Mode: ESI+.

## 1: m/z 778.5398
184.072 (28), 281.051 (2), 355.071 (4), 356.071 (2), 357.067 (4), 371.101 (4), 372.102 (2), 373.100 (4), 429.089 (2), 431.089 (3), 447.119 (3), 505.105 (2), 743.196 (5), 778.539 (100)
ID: [M+H]+ of PC 36:6, C44H76NO8P (rule-based lipid annotation). Retention time: 5.5 min.
Peaks:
184.072: C5H15NO4P+
355.071: C19H16O5P+
371.101: C20H20O5P+
778.539: C44H77NO8P+ (precursor)

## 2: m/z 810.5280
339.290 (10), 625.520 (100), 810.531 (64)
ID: Composition C44H77NO10P+; not identified further. Retention time: 5.4 min.
Peaks:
339.290: C21H39O3+
810.531: C44H77NO10P+ (precursor)

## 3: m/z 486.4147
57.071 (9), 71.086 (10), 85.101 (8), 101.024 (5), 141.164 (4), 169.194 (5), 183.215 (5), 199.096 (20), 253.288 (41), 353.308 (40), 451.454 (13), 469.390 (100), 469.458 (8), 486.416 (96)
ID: Composition C28H56NO5+; not identified further. Retention time: 5.8 min.
Peaks:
71.086: C5H11+
85.101: C6H13+
101.024: C4H5O3+
141.164: C10H21+
169.194: C12H25+
199.096: C10H15O4+
253.288: C18H37+
469.390: C28H53O5+
486.416: C28H56NO5+ (precursor)

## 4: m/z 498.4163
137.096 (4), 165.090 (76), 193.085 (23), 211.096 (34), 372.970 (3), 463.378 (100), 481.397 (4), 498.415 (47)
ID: C29H56NO5+; most likely C29H52O5 as [M+NH4]+. No structure assigned. Retention time: 5.5 min.
Peaks:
165.090: C10H13O2+
193.085: C11H13O3+
211.096: C11H15O4+
463.378: C29H51O4+
498.415: C29H56NO5+ (precursor)

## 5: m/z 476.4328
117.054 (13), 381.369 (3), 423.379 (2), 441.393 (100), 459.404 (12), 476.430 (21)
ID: C27H58NO5+; most likely C27H54O5 as [M+NH4]+. No structure assigned. Retention time: 5.4 min.
Peaks:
117.054: C5H9O3+
441.393: C27H53O4+
459.404: C27H55O5+
476.430: C27H58NO5+ (precursor)

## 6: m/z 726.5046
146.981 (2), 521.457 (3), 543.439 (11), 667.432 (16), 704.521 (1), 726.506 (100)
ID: Lipid PC 30:1 (C38H74NO8P, [M+Na]+); chains and positions are not fixed. Retention time: 5.6 min.
Peaks:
146.981: C2H5NaO4P+
667.432: C35H65NaO8P+
726.506: C38H74NNaO8P+ (precursor)

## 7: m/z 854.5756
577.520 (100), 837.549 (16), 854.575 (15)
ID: C43H85NO13P+; most likely C43H81O13P as [M+NH4]+. No structure assigned. Class: Glycerophospholipids. Retention time: 5.7 min.
Peaks:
577.520: C37H69O4+
837.549: C43H82O13P+
854.575: C43H85NO13P+ (precursor)

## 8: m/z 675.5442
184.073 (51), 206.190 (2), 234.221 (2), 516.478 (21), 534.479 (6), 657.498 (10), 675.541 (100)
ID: Level 3: SM 32:1;O2 | C37H75N2O6P | [M+H]+. Retention time: 5.4 min.
Peaks:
184.073: C5H15NO4P+
234.221: C16H28N+
516.478: C34H62NO2+
675.541: C37H76N2O6P+ (precursor)

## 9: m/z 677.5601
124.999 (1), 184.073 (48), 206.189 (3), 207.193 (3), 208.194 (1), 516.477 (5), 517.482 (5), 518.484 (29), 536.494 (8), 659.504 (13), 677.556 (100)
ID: sphingomyelin; SM 32:0;O2; C37H77N2O6P; [M+H]+. Retention time: 5.5 min.
Peaks:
184.073: C5H15NO4P+
206.189: C14H24N+
516.477: C34H62NO2+
677.556: C37H78N2O6P+ (precursor)

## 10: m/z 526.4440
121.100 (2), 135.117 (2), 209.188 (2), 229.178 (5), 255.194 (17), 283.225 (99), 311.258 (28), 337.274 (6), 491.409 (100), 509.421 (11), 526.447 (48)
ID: DG 14:1_14:1, C31H56O5, [M+NH4]+; diacylglycerol by its class-specific fragments. Chain lengths come from the fragments; sn-positions and double-bond positions are open. Retention time: 5.7 min.
Peaks:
229.178: C13H25O3+
255.194: C15H27O3+
283.225: C17H31O3+
311.258: C19H35O3+
337.274: C21H37O3+
491.409: C31H55O4+
509.421: C31H57O5+
526.447: C31H60NO5+ (precursor)

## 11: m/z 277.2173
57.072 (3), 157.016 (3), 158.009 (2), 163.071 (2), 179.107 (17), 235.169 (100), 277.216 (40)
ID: Composition C18H29O2+; not identified further. Possibly formed in the source. Retention time: 5.3 min.
Peaks:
179.107: C11H15O2+
235.169: C15H23O2+
277.216: C18H29O2+ (precursor)

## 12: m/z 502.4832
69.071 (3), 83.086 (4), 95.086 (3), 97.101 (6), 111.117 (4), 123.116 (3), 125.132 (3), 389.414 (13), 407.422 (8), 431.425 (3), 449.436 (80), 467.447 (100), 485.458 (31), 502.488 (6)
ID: C30H64NO4+; most likely C30H60O4 as [M+NH4]+. No structure assigned. Retention time: 5.3 min.
Peaks:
97.101: C7H13+
389.414: C28H53+
407.422: C28H55O+
449.436: C30H57O2+
467.447: C30H59O3+
485.458: C30H61O4+
502.488: C30H64NO4+ (precursor)

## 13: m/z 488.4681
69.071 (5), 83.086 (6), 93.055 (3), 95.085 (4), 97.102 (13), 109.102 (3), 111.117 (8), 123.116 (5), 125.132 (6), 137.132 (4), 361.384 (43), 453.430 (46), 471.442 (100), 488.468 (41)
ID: C29H62NO4+; most likely C29H58O4 as [M+NH4]+. No structure assigned. Retention time: 5.5 min.
Peaks:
83.086: C6H11+
97.102: C7H13+
111.117: C8H15+
123.116: C9H15+
125.132: C9H17+
137.132: C10H17+
361.384: C26H49+
453.430: C29H57O3+
471.442: C29H59O4+
488.468: C29H62NO4+ (precursor)

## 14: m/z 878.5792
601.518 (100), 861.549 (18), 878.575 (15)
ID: C45H85NO13P+; most likely C45H81O13P as [M+NH4]+. No structure assigned. Retention time: 5.3 min.
Peaks:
601.518: C39H69O4+
861.549: C45H82O13P+
878.575: C45H85NO13P+ (precursor)

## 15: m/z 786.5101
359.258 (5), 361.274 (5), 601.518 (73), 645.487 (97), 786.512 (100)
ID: Fragments are those of a phosphatidylethanolamine. Mass fits PE 40:9, C45H72NO8P, as [M+H]+. Retention time: 5.6 min.
Peaks:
359.258: C23H35O3+
361.274: C23H37O3+
601.518: C39H69O4+
645.487: C43H65O4+
786.512: C45H73NO8P+ (precursor)

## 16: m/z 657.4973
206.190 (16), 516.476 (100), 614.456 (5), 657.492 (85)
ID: C36H70N2O6P+; most likely C36H69N2O6P as [M+H]+. No structure assigned. Retention time: 5.6 min.
Peaks:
206.190: C14H24N+
516.476: C34H62NO2+
614.456: C34H65NO6P+
657.492: C36H70N2O6P+ (precursor)

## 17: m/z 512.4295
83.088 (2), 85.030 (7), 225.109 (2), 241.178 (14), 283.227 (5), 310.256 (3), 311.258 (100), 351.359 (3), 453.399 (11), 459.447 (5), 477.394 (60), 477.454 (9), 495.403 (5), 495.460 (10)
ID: Head-group and chain ions give diacylglycerol: DG 11:1_16:1, C30H54O5, [M+NH4]+. Retention time: 5.6 min.
Peaks:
241.178: C14H25O3+
283.227: C17H31O3+
311.258: C19H35O3+
477.394: C30H53O4+
495.403: C30H55O5+

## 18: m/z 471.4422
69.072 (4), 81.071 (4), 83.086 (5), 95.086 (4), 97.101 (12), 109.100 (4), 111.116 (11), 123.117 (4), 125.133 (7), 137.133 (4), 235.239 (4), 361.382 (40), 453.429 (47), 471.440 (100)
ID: Composition C29H59O4+; not identified further. Retention time: 5.5 min.
Peaks:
81.071: C6H9+
83.086: C6H11+
95.086: C7H11+
97.101: C7H13+
109.100: C8H13+
111.116: C8H15+
123.117: C9H15+
125.133: C9H17+
137.133: C10H17+
361.382: C26H49+
453.429: C29H57O3+
471.440: C29H59O4+ (precursor)

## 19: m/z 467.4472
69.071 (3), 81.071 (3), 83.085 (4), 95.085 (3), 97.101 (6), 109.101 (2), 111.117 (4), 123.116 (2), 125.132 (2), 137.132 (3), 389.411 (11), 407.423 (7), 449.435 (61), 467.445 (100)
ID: Composition C30H59O3+; not identified further. Retention time: 5.3 min.
Peaks:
81.071: C6H9+
83.085: C6H11+
95.085: C7H11+
97.101: C7H13+
109.101: C8H13+
111.117: C8H15+
123.116: C9H15+
137.132: C10H17+
389.411: C28H53+
407.423: C28H55O+
449.435: C30H57O2+
467.445: C30H59O3+ (precursor)

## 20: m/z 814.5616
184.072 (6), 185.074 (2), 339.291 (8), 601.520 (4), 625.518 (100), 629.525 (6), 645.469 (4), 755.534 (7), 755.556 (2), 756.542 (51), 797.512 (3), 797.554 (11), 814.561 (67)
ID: Lipid: PG 38:5 (C44H77O10P, [M+NH4]+). Retention time: 5.5 min.
Peaks:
601.520: C39H69O4+
629.525: C37H74O5P+
814.561: C44H81NO10P+ (precursor)

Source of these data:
Sample metadata: method: QTOF positive mode; run type: pooled QC
Project: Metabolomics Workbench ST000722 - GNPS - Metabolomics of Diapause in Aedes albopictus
